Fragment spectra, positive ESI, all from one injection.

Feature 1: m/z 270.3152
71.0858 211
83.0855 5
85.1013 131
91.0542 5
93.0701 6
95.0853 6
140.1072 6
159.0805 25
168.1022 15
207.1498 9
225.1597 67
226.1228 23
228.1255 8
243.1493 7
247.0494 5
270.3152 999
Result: Ion formula C18H40N+; adduct and structure open. Likely class: Organonitrogen compounds. Eluted at 674 s.
Peak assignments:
  71.0858 C5H11+ loss of C13H29N
  85.1013 C6H13+ loss of C12H27N
  270.3152 precursor

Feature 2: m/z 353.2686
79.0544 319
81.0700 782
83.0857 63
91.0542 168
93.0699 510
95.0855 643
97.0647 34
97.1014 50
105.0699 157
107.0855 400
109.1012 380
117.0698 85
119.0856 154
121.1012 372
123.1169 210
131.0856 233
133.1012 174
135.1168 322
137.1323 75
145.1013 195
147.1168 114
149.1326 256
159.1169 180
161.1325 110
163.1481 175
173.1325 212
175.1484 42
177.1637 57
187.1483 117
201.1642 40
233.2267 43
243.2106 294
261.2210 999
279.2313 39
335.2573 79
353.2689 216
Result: Ion formula C21H37O4+; adduct and structure open. Likely class: Fatty Acyls. Eluted at 675 s.
Peak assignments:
  79.0544 C6H7+
  81.0700 C6H9+
  83.0857 C6H11+
  91.0542 C7H7+
  93.0699 C7H9+
  95.0855 C7H11+
  97.1014 C7H13+
  105.0699 C8H9+
  107.0855 C8H11+
  109.1012 C8H13+
  117.0698 C9H9+
  119.0856 C9H11+
  121.1012 C9H13+
  123.1169 C9H15+
  131.0856 C10H11+
  133.1012 C10H13+
  135.1168 C10H15+
  137.1323 C10H17+
  145.1013 C11H13+
  147.1168 C11H15+
  149.1326 C11H17+
  159.1169 C12H15+ loss of C9H22O4
  161.1325 C12H17+ loss of C9H20O4
  163.1481 C12H19+ loss of C9H18O4
  173.1325 C13H17+ loss of C8H20O4
  175.1484 C13H19+ loss of C8H18O4
  177.1637 C13H21+ loss of C8H16O4
  187.1483 C14H19+ loss of C7H18O4
  233.2267 C17H29+ loss of C4H8O4
  243.2106 C18H27+ loss of C3H10O4
  261.2210 C18H29O+ loss of C3H8O3
  335.2573 C21H35O3+ loss of H2O
  353.2689 precursor

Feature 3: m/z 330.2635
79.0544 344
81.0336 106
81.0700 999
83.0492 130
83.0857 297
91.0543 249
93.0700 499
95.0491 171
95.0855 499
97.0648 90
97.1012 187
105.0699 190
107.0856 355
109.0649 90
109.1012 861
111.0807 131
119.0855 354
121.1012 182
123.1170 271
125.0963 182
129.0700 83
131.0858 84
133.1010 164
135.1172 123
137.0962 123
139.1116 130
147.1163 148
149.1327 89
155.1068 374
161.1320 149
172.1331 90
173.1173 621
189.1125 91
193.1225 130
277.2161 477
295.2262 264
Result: Ion formula C18H36NO4+; adduct and structure open. Eluted at 675 s.
Peak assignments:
  79.0544 C6H7+
  81.0336 C5H5O+
  81.0700 C6H9+
  83.0492 C5H7O+
  83.0857 C6H11+
  91.0543 C7H7+
  93.0700 C7H9+
  95.0491 C6H7O+
  95.0855 C7H11+
  97.0648 C6H9O+
  97.1012 C7H13+
  105.0699 C8H9+
  107.0856 C8H11+
  109.0649 C7H9O+
  109.1012 C8H13+
  111.0807 C7H11O+
  119.0855 C9H11+
  121.1012 C9H13+
  123.1170 C9H15+
  125.0963 C8H13O+
  129.0700 C10H9+
  131.0858 C10H11+ loss of C8H25NO4
  133.1010 C10H13+ loss of C8H23NO4
  135.1172 C10H15+ loss of C8H21NO4
  137.0962 C9H13O+ loss of C9H23NO3
  139.1116 C9H15O+ loss of C9H21NO3
  147.1163 C11H15+ loss of C7H21NO4
  149.1327 C11H17+ loss of C7H19NO4
  155.1068 C9H15O2+ loss of C9H21NO2
  161.1320 C12H17+ loss of C6H19NO4
  172.1331 C9H18NO2+ loss of C9H18O2
  173.1173 C9H17O3+ loss of C9H19NO
  189.1125 C9H17O4+ loss of C9H19N
  277.2161 C18H29O2+ loss of 2 H2O + NH3
  295.2262 C18H31O3+ loss of H2O + NH3

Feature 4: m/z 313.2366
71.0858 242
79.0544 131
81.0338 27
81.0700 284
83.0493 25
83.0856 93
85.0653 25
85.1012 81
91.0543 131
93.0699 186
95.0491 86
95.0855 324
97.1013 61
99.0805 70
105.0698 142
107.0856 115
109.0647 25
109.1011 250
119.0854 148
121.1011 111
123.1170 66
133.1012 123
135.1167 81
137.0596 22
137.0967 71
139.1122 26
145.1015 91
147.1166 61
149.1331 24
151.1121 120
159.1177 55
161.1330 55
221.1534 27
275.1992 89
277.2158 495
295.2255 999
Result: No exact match. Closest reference: FA 18:2;O3 ([M+H-H2O]+ 311.2217), shifted by +2.0157 (+H2). (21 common, 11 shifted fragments) Ion formula C18H33O4+. Likely change: two more hydrogens (a reduced form). The link is tentative. Eluted at 677 s.
Peak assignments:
  71.0858 C5H11+
  79.0544 C6H7+
  81.0700 C6H9+
  83.0493 C5H7O+
  83.0856 C6H11+
  85.0653 C5H9O+
  85.1012 C6H13+
  91.0543 C7H7+
  93.0699 C7H9+
  95.0491 C6H7O+
  95.0855 C7H11+
  97.1013 C7H13+
  99.0805 C6H11O+
  105.0698 C8H9+
  107.0856 C8H11+
  109.0647 C7H9O+
  109.1011 C8H13+
  119.0854 C9H11+ loss of C9H22O4
  121.1011 C9H13+ loss of C9H20O4
  123.1170 C9H15+ loss of C9H18O4
  133.1012 C10H13+ loss of C8H20O4
  135.1167 C10H15+ loss of C8H18O4
  137.0967 C9H13O+ loss of C9H20O3
  139.1122 C9H15O+ loss of C9H18O3
  145.1015 C11H13+ loss of C7H20O4
  147.1166 C11H15+ loss of C7H18O4
  149.1331 C11H17+ loss of C7H16O4
  151.1121 C10H15O+ loss of C8H18O3
  159.1177 C12H15+ loss of C6H18O4
  161.1330 C12H17+ loss of C6H16O4
  277.2158 C18H29O2+ loss of 2 H2O
  295.2255 C18H31O3+ loss of H2O

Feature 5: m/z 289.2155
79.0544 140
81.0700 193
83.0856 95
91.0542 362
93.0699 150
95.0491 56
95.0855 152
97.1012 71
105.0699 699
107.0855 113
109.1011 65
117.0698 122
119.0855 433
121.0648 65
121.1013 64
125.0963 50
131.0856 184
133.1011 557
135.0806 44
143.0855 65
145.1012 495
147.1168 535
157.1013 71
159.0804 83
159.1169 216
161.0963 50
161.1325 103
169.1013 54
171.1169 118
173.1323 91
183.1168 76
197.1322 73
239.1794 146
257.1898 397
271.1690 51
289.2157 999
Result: Ion formula C19H29O2+; adduct and structure open. Eluted at 677 s.
Peak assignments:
  79.0544 C6H7+
  81.0700 C6H9+
  83.0856 C6H11+
  91.0542 C7H7+ loss of C12H22O2
  93.0699 C7H9+ loss of C12H20O2
  95.0491 C6H7O+ loss of C13H22O
  95.0855 C7H11+ loss of C12H18O2
  97.1012 C7H13+ loss of C12H16O2
  105.0699 C8H9+ loss of C11H20O2
  107.0855 C8H11+ loss of C11H18O2
  109.1011 C8H13+ loss of C11H16O2
  117.0698 C9H9+ loss of C10H20O2
  119.0855 C9H11+ loss of C10H18O2
  121.0648 C8H9O+ loss of C11H20O
  121.1013 C9H13+ loss of C10H16O2
  125.0963 C8H13O+ loss of C11H16O
  131.0856 C10H11+ loss of C9H18O2
  133.1011 C10H13+ loss of C9H16O2
  135.0806 C9H11O+ loss of C10H18O
  143.0855 C11H11+ loss of C8H18O2
  145.1012 C11H13+ loss of C8H16O2
  147.1168 C11H15+ loss of C8H14O2
  157.1013 C12H13+ loss of C7H16O2
  159.0804 C11H11O+ loss of C8H18O
  159.1169 C12H15+ loss of C7H14O2
  161.0963 C11H13O+ loss of C8H16O
  161.1325 C12H17+ loss of C7H12O2
  171.1169 C13H15+ loss of C6H14O2
  173.1323 C13H17+ loss of C6H12O2
  239.1794 C18H23+ loss of CH6O2
  257.1898 C18H25O+ loss of CH4O
  289.2157 precursor

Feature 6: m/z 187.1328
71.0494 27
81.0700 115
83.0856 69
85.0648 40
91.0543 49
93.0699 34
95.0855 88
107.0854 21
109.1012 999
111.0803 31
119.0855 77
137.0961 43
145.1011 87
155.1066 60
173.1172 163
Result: Ion formula C10H19O3+; adduct and structure open. Eluted at 679 s.
Peak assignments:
  81.0700 C6H9+ loss of C4H10O3
  83.0856 C6H11+ loss of C4H8O3
  91.0543 C7H7+ loss of C3H12O3
  95.0855 C7H11+ loss of C3H8O3
  109.1012 C8H13+ loss of C2H6O3
  119.0855 C9H11+ loss of CH8O3
  137.0961 C9H13O+ loss of CH6O2
  155.1066 C9H15O2+ loss of CH4O
  173.1172 C9H17O3+ loss of CH2

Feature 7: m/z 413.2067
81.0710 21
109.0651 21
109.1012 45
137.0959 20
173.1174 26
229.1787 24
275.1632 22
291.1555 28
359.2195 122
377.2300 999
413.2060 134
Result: Ion C20H35ClNaO5+, likely [M+Na]+ of C20H35ClO5; structure open. Eluted at 680 s.
Chance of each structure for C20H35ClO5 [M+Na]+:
  0.13 CCCCC(O)C(O)C=CC1C(O)CC(Cl)C1CCCCCCC(=O)O (in silico)
  0.05 CC(O)CCCC(O)C=CC1C(O)CC(Cl)C1CCCCCCC(=O)O
  0.82 not listed
Peak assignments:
  109.1012 C8H13+
  377.2300 C20H34NaO5+ loss of HCl
  413.2060 precursor

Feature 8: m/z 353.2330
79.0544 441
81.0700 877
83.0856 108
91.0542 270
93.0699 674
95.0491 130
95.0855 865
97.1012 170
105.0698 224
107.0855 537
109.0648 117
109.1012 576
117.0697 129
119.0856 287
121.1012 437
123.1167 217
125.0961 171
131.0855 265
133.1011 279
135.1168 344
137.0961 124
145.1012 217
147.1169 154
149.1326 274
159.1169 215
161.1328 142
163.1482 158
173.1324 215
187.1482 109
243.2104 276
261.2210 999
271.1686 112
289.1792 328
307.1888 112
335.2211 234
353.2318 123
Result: Ion formula probably C20H33O5+. Eluted at 681 s.
Peak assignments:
  79.0544 C6H7+
  81.0700 C6H9+
  83.0856 C6H11+
  91.0542 C7H7+
  93.0699 C7H9+
  95.0491 C6H7O+
  95.0855 C7H11+
  97.1012 C7H13+
  105.0698 C8H9+
  107.0855 C8H11+
  109.0648 C7H9O+
  109.1012 C8H13+
  117.0697 C9H9+
  119.0856 C9H11+
  121.1012 C9H13+
  123.1167 C9H15+
  125.0961 C8H13O+
  131.0855 C10H11+
  133.1011 C10H13+
  135.1168 C10H15+
  137.0961 C9H13O+
  145.1012 C11H13+
  147.1169 C11H15+
  149.1326 C11H17+
  159.1169 C12H15+ loss of C8H18O5
  161.1328 C12H17+ loss of C8H16O5
  163.1482 C12H19+ loss of C8H14O5
  173.1324 C13H17+ loss of C7H16O5
  187.1482 C14H19+ loss of C6H14O5
  243.2104 C18H27+ loss of C2H6O5
  261.2210 C18H29O+ loss of C2H4O4
  271.1686 C18H23O2+ loss of C2H10O3
  289.1792 C18H25O3+ loss of C2H8O2
  335.2211 C20H31O4+ loss of H2O
  353.2318 precursor

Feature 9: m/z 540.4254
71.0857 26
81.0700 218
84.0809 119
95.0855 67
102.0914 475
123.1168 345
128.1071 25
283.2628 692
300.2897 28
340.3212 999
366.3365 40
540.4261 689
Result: Ion formula C31H58NO6+; adduct and structure open. Eluted at 681 s.
Peak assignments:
  81.0700 C6H9+
  84.0809 C5H10N+
  95.0855 C7H11+
  102.0914 C5H12NO+
  123.1168 C9H15+
  283.2628 C18H35O2+
  340.3212 C21H42NO2+
  540.4261 precursor

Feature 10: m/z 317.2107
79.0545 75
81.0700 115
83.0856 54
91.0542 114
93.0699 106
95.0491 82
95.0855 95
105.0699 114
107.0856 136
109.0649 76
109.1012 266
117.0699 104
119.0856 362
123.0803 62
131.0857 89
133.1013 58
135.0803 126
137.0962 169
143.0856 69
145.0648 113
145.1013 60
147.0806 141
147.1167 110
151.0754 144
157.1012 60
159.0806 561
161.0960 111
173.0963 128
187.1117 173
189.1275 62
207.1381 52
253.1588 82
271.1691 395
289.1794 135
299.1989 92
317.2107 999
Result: Ion formula C20H29O3+; adduct and structure open. Eluted at 682 s.
Peak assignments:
  79.0545 C6H7+
  81.0700 C6H9+
  83.0856 C6H11+
  91.0542 C7H7+
  93.0699 C7H9+
  95.0491 C6H7O+
  95.0855 C7H11+
  105.0699 C8H9+
  107.0856 C8H11+
  109.0649 C7H9O+
  109.1012 C8H13+
  117.0699 C9H9+
  119.0856 C9H11+ loss of C11H18O3
  123.0803 C8H11O+ loss of C12H18O2
  131.0857 C10H11+ loss of C10H18O3
  133.1013 C10H13+ loss of C10H16O3
  135.0803 C9H11O+ loss of C11H18O2
  137.0962 C9H13O+ loss of C11H16O2
  143.0856 C11H11+ loss of C9H18O3
  145.0648 C10H9O+ loss of C10H20O2
  145.1013 C11H13+ loss of C9H16O3
  147.0806 C10H11O+ loss of C10H18O2
  147.1167 C11H15+ loss of C9H14O3
  151.0754 C9H11O2+ loss of C11H18O
  157.1012 C12H13+ loss of C8H16O3
  159.0806 C11H11O+ loss of C9H18O2
  161.0960 C11H13O+ loss of C9H16O2
  173.0963 C12H13O+ loss of C8H16O2
  187.1117 C13H15O+ loss of C7H14O2
  189.1275 C13H17O+ loss of C7H12O2
  207.1381 C13H19O2+ loss of C7H10O
  253.1588 C18H21O+ loss of C2H8O2
  271.1691 C18H23O2+ loss of C2H6O
  289.1794 C18H25O3+ loss of C2H4
  317.2107 precursor

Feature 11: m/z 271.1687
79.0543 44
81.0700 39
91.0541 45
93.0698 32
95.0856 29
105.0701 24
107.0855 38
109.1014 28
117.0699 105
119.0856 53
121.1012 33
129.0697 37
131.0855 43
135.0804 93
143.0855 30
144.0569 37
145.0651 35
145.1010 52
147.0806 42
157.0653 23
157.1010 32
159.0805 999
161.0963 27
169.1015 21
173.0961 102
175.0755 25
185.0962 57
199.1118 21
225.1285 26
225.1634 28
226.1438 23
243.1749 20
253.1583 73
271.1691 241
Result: Ion formula C18H23O2+; adduct and structure open. Eluted at 682 s.
Peak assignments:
  79.0543 C6H7+ loss of C12H16O2
  91.0541 C7H7+ loss of C11H16O2
  117.0699 C9H9+ loss of C9H14O2
  119.0856 C9H11+ loss of C9H12O2
  131.0855 C10H11+ loss of C8H12O2
  135.0804 C9H11O+ loss of C9H12O
  145.1010 C11H13+ loss of C7H10O2
  147.0806 C10H11O+ loss of C8H12O
  159.0805 C11H11O+ loss of C7H12O
  173.0961 C12H13O+ loss of C6H10O
  185.0962 C13H13O+ loss of C5H10O
  253.1583 C18H21O+ loss of H2O
  271.1691 precursor

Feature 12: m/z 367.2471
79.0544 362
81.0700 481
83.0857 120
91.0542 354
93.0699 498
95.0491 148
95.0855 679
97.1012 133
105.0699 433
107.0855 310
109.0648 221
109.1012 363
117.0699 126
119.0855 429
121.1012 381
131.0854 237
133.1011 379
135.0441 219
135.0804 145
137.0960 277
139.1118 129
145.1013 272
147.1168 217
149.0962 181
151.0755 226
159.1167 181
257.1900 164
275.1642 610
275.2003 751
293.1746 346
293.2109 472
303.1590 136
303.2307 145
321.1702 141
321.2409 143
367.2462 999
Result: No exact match. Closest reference: FA 18:2;O3 ([M+H-H2O]+ 311.2217), shifted by +56.0262 (+C3H4O). (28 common, 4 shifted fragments) That gives C21H35O5+. The formula is firmer than the structure. Eluted at 683 s.
Peak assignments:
  79.0544 C6H7+
  81.0700 C6H9+
  83.0857 C6H11+
  91.0542 C7H7+
  93.0699 C7H9+
  95.0491 C6H7O+
  95.0855 C7H11+
  97.1012 C7H13+
  105.0699 C8H9+
  107.0855 C8H11+
  109.0648 C7H9O+
  109.1012 C8H13+
  117.0699 C9H9+
  119.0855 C9H11+
  121.1012 C9H13+
  131.0854 C10H11+
  133.1011 C10H13+
  135.0804 C9H11O+
  137.0960 C9H13O+
  139.1118 C9H15O+
  145.1013 C11H13+
  147.1168 C11H15+
  149.0962 C10H13O+
  151.0755 C9H11O2+
  159.1167 C12H15+
  257.1900 C18H25O+ loss of C3H10O4
  275.2003 C18H27O2+ loss of C3H8O3
  293.2109 C18H29O3+ loss of C3H6O2
  367.2462 precursor

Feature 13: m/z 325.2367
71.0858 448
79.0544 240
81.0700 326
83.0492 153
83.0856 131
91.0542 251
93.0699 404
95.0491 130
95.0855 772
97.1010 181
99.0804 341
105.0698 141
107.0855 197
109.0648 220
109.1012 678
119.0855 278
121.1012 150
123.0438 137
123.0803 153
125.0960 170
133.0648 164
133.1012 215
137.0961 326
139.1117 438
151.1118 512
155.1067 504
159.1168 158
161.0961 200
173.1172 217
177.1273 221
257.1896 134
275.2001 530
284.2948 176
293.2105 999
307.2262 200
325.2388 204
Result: Ion C19H33O4+, likely [M+H]+ of C19H32O4; structure open. Likely class: Fatty Acyls. Eluted at 684 s.
Peak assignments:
  71.0858 C5H11+
  79.0544 C6H7+
  81.0700 C6H9+
  83.0492 C5H7O+
  83.0856 C6H11+
  91.0542 C7H7+
  93.0699 C7H9+
  95.0491 C6H7O+
  95.0855 C7H11+
  97.1010 C7H13+
  99.0804 C6H11O+
  105.0698 C8H9+
  107.0855 C8H11+
  109.0648 C7H9O+
  109.1012 C8H13+
  119.0855 C9H11+
  121.1012 C9H13+
  123.0438 C7H7O2+
  123.0803 C8H11O+
  125.0960 C8H13O+
  133.0648 C9H9O+ loss of C10H24O3
  133.1012 C10H13+ loss of C9H20O4
  137.0961 C9H13O+ loss of C10H20O3
  139.1117 C9H15O+ loss of C10H18O3
  151.1118 C10H15O+ loss of C9H18O3
  155.1067 C9H15O2+ loss of C10H18O2
  159.1168 C12H15+ loss of C7H18O4
  161.0961 C11H13O+ loss of C8H20O3
  173.1172 C9H17O3+ loss of C10H16O
  177.1273 C12H17O+ loss of C7H16O3
  257.1896 C18H25O+ loss of CH8O3
  275.2001 C18H27O2+ loss of CH6O2
  293.2105 C18H29O3+ loss of CH4O
  307.2262 C19H31O3+ loss of H2O
  325.2388 precursor

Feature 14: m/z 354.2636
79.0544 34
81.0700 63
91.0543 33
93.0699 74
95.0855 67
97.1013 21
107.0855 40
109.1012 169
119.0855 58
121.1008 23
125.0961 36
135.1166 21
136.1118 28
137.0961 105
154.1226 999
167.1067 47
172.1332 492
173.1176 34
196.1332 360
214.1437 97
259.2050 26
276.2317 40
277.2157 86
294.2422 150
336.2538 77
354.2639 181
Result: Ion formula C20H36NO4+; adduct and structure open. Eluted at 685 s.
Peak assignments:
  81.0700 C6H9+
  93.0699 C7H9+
  95.0855 C7H11+
  107.0855 C8H11+
  109.1012 C8H13+
  119.0855 C9H11+
  137.0961 C9H13O+
  154.1226 C9H16NO+
  167.1067 C10H15O2+ loss of C10H21NO2
  172.1332 C9H18NO2+ loss of C11H18O2
  196.1332 C11H18NO2+ loss of C9H18O2
  214.1437 C11H20NO3+ loss of C9H16O
  277.2157 C18H29O2+ loss of C2H7NO2
  294.2422 C18H32NO2+ loss of C2H4O2
  336.2538 C20H34NO3+ loss of H2O
  354.2639 precursor

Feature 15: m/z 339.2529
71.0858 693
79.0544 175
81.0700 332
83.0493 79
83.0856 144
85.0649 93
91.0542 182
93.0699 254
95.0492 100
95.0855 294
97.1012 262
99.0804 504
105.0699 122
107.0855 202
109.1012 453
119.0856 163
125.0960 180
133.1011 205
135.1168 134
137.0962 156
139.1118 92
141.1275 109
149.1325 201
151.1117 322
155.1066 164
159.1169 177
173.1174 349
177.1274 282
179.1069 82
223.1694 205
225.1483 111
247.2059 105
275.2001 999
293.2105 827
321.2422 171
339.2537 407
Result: Ion C20H35O4+, likely [M+H]+ of C20H34O4; structure open. Likely class: Fatty Acyls. Eluted at 685 s.
Peak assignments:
  71.0858 C5H11+
  79.0544 C6H7+
  81.0700 C6H9+
  83.0493 C5H7O+
  83.0856 C6H11+
  85.0649 C5H9O+
  91.0542 C7H7+
  93.0699 C7H9+
  95.0492 C6H7O+
  95.0855 C7H11+
  97.1012 C7H13+
  99.0804 C6H11O+
  105.0699 C8H9+
  107.0855 C8H11+
  109.1012 C8H13+
  119.0856 C9H11+
  125.0960 C8H13O+
  133.1011 C10H13+
  135.1168 C10H15+
  137.0962 C9H13O+
  139.1118 C9H15O+
  141.1275 C9H17O+ loss of C11H18O3
  149.1325 C11H17+ loss of C9H18O4
  151.1117 C10H15O+ loss of C10H20O3
  155.1066 C9H15O2+ loss of C11H20O2
  159.1169 C12H15+ loss of C8H20O4
  173.1174 C9H17O3+ loss of C11H18O
  177.1274 C12H17O+ loss of C8H18O3
  179.1069 C11H15O2+ loss of C9H20O2
  223.1694 C14H23O2+ loss of C6H12O2
  225.1483 C13H21O3+ loss of C7H14O
  247.2059 C17H27O+ loss of C3H8O3
  275.2001 C18H27O2+ loss of C2H8O2
  293.2105 C18H29O3+ loss of C2H6O
  321.2422 C20H33O3+ loss of H2O
  339.2537 precursor

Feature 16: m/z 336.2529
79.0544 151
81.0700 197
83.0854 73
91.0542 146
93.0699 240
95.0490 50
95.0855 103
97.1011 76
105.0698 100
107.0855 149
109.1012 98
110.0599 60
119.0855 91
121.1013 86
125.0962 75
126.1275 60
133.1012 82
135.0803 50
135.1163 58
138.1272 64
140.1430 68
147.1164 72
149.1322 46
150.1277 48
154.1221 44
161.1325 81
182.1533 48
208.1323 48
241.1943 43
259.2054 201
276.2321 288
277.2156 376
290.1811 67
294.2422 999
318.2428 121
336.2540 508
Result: Ion formula C20H34NO3+; adduct and structure open. Eluted at 685 s.
Peak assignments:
  79.0544 C6H7+
  81.0700 C6H9+
  83.0854 C6H11+
  91.0542 C7H7+
  93.0699 C7H9+
  95.0490 C6H7O+
  95.0855 C7H11+
  97.1011 C7H13+
  105.0698 C8H9+
  107.0855 C8H11+
  109.1012 C8H13+
  110.0599 C6H8NO+
  119.0855 C9H11+
  121.1013 C9H13+
  125.0962 C8H13O+
  126.1275 C8H16N+
  133.1012 C10H13+
  135.0803 C9H11O+
  135.1163 C10H15+
  138.1272 C9H16N+ loss of C11H18O3
  140.1430 C9H18N+ loss of C11H16O3
  147.1164 C11H15+ loss of C9H19NO3
  149.1322 C11H17+ loss of C9H17NO3
  150.1277 C10H16N+ loss of C10H18O3
  154.1221 C9H16NO+ loss of C11H18O2
  161.1325 C12H17+ loss of C8H17NO3
  182.1533 C11H20NO+ loss of C9H14O2
  208.1323 C12H18NO2+ loss of C8H16O
  241.1943 C18H25+ loss of C2H9NO3
  259.2054 C18H27O+ loss of C2H7NO2
  276.2321 C18H30NO+ loss of C2H4O2
  277.2156 C18H29O2+ loss of C2H5NO
  294.2422 C18H32NO2+ loss of C2H2O
  318.2428 C20H32NO2+ loss of H2O
  336.2540 precursor

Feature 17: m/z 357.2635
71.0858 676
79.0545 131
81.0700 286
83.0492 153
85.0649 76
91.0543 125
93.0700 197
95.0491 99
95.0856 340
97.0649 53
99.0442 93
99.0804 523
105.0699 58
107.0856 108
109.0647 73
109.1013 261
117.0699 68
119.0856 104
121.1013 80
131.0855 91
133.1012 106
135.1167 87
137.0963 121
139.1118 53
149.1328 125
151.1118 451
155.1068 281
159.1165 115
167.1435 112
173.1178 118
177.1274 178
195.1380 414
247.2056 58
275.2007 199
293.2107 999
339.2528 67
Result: Ion C20H37O5+, likely [M+H]+ of C20H36O5; structure open. Eluted at 685 s.
Peak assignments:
  71.0858 C5H11+
  79.0545 C6H7+
  81.0700 C6H9+
  83.0492 C5H7O+
  85.0649 C5H9O+
  91.0543 C7H7+
  93.0700 C7H9+
  95.0491 C6H7O+
  95.0856 C7H11+
  97.0649 C6H9O+
  99.0442 C5H7O2+
  99.0804 C6H11O+
  105.0699 C8H9+
  107.0856 C8H11+
  109.0647 C7H9O+
  109.1013 C8H13+
  117.0699 C9H9+
  119.0856 C9H11+
  121.1013 C9H13+
  131.0855 C10H11+
  133.1012 C10H13+
  135.1167 C10H15+
  137.0963 C9H13O+
  139.1118 C9H15O+
  149.1328 C11H17+
  151.1118 C10H15O+
  155.1068 C9H15O2+
  159.1165 C12H15+ loss of C8H22O5
  167.1435 C11H19O+ loss of C9H18O4
  173.1178 C9H17O3+ loss of C11H20O2
  177.1274 C12H17O+ loss of C8H20O4
  195.1380 C12H19O2+ loss of C8H18O3
  247.2056 C17H27O+ loss of C3H10O4
  275.2007 C18H27O2+ loss of C2H10O3
  293.2107 C18H29O3+ loss of C2H8O2
  339.2528 C20H35O4+ loss of H2O

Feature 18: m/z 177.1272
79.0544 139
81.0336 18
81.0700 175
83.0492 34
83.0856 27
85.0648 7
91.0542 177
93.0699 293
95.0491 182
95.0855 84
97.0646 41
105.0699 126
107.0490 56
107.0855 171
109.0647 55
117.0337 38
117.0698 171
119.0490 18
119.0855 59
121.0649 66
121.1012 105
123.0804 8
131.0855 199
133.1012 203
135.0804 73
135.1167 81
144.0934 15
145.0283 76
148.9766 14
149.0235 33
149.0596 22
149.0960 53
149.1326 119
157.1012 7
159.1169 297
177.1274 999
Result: Ion formula C12H17O+; adduct and structure open. Eluted at 687 s.
Peak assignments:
  79.0544 C6H7+ loss of C6H10O
  81.0336 C5H5O+ loss of C7H12
  81.0700 C6H9+ loss of C6H8O
  83.0492 C5H7O+ loss of C7H10
  83.0856 C6H11+ loss of C6H6O
  91.0542 C7H7+ loss of C5H10O
  93.0699 C7H9+ loss of C5H8O
  95.0491 C6H7O+ loss of C6H10
  95.0855 C7H11+ loss of C5H6O
  97.0646 C6H9O+ loss of C6H8
  105.0699 C8H9+ loss of C4H8O
  107.0490 C7H7O+ loss of C5H10
  107.0855 C8H11+ loss of C4H6O
  109.0647 C7H9O+ loss of C5H8
  117.0698 C9H9+ loss of C3H8O
  119.0490 C8H7O+ loss of C4H10
  119.0855 C9H11+ loss of C3H6O
  121.0649 C8H9O+ loss of C4H8
  121.1012 C9H13+ loss of C3H4O
  131.0855 C10H11+ loss of C2H6O
  133.1012 C10H13+ loss of C2H4O
  135.0804 C9H11O+ loss of C3H6
  135.1167 C10H15+ loss of C2H2O
  149.0960 C10H13O+ loss of C2H4
  149.1326 C11H17+ loss of CO
  159.1169 C12H15+ loss of H2O
  177.1274 precursor

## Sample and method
Organism: Solanum lycopersicum
Instrument: Q Exactive
Material: Seedling
Extract: methanol-water (1:1)
Method: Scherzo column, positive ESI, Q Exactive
Time: 1 days post planting
Title: Tomato Endophyte Positive Mode
